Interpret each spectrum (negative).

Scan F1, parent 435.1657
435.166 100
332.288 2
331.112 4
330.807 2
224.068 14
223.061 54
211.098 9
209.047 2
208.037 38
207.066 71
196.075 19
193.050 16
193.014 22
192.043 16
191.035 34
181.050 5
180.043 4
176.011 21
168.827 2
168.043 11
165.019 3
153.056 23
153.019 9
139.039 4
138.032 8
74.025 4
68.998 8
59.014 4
Fragments: 223.061 C11H11O5-, 207.066 C11H11O4-, 191.035 C10H7O4-, 153.056 C8H9O3-. C22H27O9-; most likely C22H28O9 as [M-H]-. No structure assigned. Estimated probability 0.96. Energy setting: 27.5.
Structure candidates for C22H28O9 [M-H]-, most likely first: COc1cc(C(=O)C(CO)Oc2c(OC)cc(CCCO)cc2OC)cc(OC)c1O (in silico), p=0.10 | not listed, p=0.90

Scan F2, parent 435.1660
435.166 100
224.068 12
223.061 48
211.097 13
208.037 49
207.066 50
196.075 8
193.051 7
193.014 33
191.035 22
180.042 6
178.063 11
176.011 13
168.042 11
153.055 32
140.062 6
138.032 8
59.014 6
The ion is C22H27O9-. Estimated probability 0.96. Energy setting: 27.5.

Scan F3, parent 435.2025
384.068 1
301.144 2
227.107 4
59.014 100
The ion is C23H31O8-. Estimated probability 0.91. Energy setting: 27.5.

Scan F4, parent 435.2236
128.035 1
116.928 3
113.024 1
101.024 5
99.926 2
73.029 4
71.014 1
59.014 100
Assigned ions: 101.024 C4H5O3-, 59.014 C2H3O2-. The ion is best explained as C20H35O10-. Energy setting: 27.5.

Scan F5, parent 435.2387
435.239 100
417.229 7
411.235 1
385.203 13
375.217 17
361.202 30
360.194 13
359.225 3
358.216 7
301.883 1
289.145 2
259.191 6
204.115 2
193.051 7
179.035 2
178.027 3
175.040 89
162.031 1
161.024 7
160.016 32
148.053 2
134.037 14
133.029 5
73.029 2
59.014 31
Fragments: 375.217 C22H31O5-, 361.202 C21H29O5-, 175.040 C10H7O3-, 59.014 C2H3O2-. The ion is C24H35O7-. Likely class: Cinnamic acids and derivatives. Estimated probability 1.00. Energy setting: 27.5.

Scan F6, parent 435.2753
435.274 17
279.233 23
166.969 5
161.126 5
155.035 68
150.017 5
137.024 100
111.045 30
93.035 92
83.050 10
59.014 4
Fragment formulas: 155.035 C7H7O4-, 137.024 C7H5O3-, 93.035 C6H5O-. The ion is C25H39O6-. Estimated probability 0.99. Energy setting: 27.5.

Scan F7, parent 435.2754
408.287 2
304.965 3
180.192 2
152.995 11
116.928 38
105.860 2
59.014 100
The ion is C25H39O6-. Estimated probability 0.97. Energy setting: 27.5.

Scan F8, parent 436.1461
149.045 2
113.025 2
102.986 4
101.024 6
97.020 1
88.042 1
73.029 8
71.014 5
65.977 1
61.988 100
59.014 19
Fragments: 73.029 C3H5O2-, 59.014 C2H3O2-. Precursor ion composition C17H26NO12-; no structure assigned. Energy setting: 27.5.

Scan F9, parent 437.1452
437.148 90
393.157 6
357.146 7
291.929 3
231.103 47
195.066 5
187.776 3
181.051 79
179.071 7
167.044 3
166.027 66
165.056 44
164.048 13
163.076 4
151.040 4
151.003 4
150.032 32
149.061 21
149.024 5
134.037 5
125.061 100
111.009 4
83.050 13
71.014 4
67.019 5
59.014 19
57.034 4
Main product ions: 231.103 C14H15O3-, 181.051 C9H9O4-, 165.056 C9H9O3-, 149.061 C9H9O2-, 125.061 C7H9O2-, 59.014 C2H3O2-. C21H25O10-; most likely C21H26O10 as [M-H]-. No structure assigned. Estimated probability 0.92. Energy setting: 27.5.

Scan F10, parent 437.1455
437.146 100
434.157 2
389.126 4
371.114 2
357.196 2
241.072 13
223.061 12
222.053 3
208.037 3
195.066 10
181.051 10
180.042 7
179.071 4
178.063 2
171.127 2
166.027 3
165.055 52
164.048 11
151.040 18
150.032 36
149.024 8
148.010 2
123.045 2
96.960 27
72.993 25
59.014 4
C21H25O10-; most likely C21H26O10 as [M-H]-. No structure assigned. Estimated probability 0.99. Energy setting: 27.5.
Structure candidates for C21H26O10 [M-H]-, most likely first: COc1cc(C(O)C(CO)Oc2c(OC)cc(CC(O)C(=O)O)cc2OC)ccc1O (in silico), p=0.18 | not listed, p=0.82

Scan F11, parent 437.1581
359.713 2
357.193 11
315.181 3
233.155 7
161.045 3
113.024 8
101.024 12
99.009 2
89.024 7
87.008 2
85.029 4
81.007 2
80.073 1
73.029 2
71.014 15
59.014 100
Assigned ions: 357.193 C18H29O7-, 101.024 C4H5O3-, 71.014 C3H3O2-, 59.014 C2H3O2-. Formula C18H31O10P ([M-H]-), rings plus double bonds: 4. No structure assigned. Energy setting: 27.5.

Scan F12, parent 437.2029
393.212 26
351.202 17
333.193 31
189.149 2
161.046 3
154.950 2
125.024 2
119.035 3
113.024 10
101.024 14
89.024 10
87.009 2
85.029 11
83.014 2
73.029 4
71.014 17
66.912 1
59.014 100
Peaks explained: 333.193 C16H29O7-, 71.014 C3H3O2-, 59.014 C2H3O2-. The ion is C19H33O11-. Estimated probability 0.91. Energy setting: 27.5.

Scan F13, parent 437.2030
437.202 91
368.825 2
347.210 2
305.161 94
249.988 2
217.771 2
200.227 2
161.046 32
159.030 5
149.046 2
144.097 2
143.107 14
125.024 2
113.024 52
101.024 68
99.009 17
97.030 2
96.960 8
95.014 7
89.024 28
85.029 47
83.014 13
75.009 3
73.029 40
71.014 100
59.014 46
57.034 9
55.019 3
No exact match. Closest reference: 1-Octen-3-yl primeveroside, C=CC(CCCCC)OC1OC(COC2OCC(O)C(O)C2O)C(O)C(O)C1O ([M-H]- 421.2079), shifted by +15.9949 (+O). 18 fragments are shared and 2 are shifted. So [M-H]- of C19H34O11. Most simply an extra oxygen (hydroxylated or oxidized form), position undetermined. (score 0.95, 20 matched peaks). Energy setting: 27.5.

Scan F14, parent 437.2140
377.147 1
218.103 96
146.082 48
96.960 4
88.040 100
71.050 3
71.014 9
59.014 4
The ion is C18H33N2O10-. Likely class: Organooxygen compounds. Estimated probability 1.00. Energy setting: 27.5.

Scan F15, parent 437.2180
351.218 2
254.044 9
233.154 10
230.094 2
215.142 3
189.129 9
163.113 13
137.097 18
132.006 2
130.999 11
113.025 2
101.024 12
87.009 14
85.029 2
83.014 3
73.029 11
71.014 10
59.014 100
Peaks explained: 163.113 C11H15O-, 137.097 C9H13O-, 130.999 C4H3O5-, 101.024 C4H5O3-, 87.009 C3H3O3-, 59.014 C2H3O2-. Ion formula probably C23H33O8-. Estimated probability 0.63. Energy setting: 27.5.

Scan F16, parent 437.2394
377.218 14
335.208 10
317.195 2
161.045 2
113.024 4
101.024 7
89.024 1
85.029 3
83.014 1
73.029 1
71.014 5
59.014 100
Ion formula probably C20H37O10-. Estimated probability 0.57. Energy setting: 27.5.

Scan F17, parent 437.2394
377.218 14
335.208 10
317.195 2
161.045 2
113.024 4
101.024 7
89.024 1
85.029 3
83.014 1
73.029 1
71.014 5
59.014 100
Ion formula probably C20H37O10-. Estimated probability 0.57. Energy setting: 27.5.

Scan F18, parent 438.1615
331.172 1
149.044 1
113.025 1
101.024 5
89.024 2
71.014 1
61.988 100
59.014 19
Formula only (level 4): ion C17H28NO12-; adduct uncertain. Energy setting: 27.5.

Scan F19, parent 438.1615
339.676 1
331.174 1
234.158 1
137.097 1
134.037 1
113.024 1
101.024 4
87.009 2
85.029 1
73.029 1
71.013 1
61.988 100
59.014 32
Main product ions: 101.024 C4H5O3-, 59.014 C2H3O2-. Precursor ion composition C17H28NO12-; no structure assigned. Energy setting: 27.5.

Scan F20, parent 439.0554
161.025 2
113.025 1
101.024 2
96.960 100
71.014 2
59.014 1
C15H19O13S- fits the precursor and fragments; [M-H]- of C15H20O13S. Structure not assigned. Energy setting: 27.5.

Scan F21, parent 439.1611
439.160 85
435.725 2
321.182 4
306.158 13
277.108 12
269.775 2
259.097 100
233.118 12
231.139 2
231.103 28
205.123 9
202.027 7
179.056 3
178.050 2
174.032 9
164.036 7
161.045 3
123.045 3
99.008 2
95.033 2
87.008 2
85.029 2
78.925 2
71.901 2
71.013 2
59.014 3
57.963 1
The ion is C21H27O10-. Estimated probability 0.96. Energy setting: 27.5.

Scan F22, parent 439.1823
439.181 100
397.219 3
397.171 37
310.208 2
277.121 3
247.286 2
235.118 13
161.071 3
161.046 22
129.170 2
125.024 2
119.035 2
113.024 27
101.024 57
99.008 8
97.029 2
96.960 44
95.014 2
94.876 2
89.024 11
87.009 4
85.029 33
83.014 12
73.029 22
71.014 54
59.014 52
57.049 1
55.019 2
Fragment formulas: 101.024 C4H5O3-, 71.014 C3H3O2-. The ion is C18H31O12-. Estimated probability 1.00. Energy setting: 27.5.

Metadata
Species named by the depositors: Selaginella moellendorffii
Acquired on: Q Exactive
Study: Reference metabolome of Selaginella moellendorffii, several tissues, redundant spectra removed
